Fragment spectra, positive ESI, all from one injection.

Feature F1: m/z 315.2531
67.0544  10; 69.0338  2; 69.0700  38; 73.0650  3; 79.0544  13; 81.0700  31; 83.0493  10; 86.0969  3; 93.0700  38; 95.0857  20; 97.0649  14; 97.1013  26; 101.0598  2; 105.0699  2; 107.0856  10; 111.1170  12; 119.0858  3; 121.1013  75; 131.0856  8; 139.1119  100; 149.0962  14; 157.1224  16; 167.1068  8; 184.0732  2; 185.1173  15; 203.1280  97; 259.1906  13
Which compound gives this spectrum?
Putatively Dibutyl sebacate (C18H34O4, [M+H]+): CCCCOC(=O)CCCCCCCCC(=O)OCCCC. Observed at 1855 s.

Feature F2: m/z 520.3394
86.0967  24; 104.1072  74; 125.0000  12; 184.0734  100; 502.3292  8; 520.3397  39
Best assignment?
lysophosphatidylcholine; LPC 18:2; C26H50NO7P; [M+H]+. Observed at 1842 s.

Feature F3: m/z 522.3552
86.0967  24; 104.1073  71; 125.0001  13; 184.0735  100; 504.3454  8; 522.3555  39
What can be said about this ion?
Level 3: LPC 18:1 | C26H52NO7P | [M+H]+. Observed at 1864 s.

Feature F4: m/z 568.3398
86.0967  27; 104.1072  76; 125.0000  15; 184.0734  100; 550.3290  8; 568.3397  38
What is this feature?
Lipid: LPC 22:6 (C30H50NO7P, [M+H]+). Observed at 1836 s.

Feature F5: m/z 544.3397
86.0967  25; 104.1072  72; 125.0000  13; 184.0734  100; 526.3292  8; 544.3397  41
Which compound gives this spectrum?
LPC 20:4, C28H50NO7P, [M+H]+; lysophosphatidylcholine by its class-specific fragments. Observed at 1838 s.

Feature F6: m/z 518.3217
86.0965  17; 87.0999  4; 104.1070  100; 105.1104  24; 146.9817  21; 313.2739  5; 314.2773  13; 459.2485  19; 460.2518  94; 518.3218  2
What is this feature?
Lipid LPC 16:0 (C24H50NO7P, [M+Na]+); chains and positions are not fixed. Observed at 1860 s.

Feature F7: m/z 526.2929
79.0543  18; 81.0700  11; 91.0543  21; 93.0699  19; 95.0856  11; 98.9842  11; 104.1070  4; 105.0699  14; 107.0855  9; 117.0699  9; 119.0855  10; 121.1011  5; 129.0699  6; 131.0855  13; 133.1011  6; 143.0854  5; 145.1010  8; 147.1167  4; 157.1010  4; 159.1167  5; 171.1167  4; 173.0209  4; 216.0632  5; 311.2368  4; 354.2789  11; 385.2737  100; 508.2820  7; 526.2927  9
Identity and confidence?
LPE 22:6, C27H44NO7P, [M+H]+; lysophosphatidylethanolamine by its class-specific fragments. Observed at 1836 s.

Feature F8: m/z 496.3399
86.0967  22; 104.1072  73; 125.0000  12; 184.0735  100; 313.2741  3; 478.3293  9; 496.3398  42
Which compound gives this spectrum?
lysophosphatidylcholine; LPC 16:0; C24H50NO7P; [M+H]+. Observed at 1858 s.

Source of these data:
Organism: Mus musculus
Acquired on: Orbitrap ID-X
Preparation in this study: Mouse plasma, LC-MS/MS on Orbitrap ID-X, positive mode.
Run details: method: positive mode, Orbitrap ID-X; treatment: Bothrops atrox venom; time: 1 h; material: plasma
Study: Snake Metabolomics bothrops Daboia
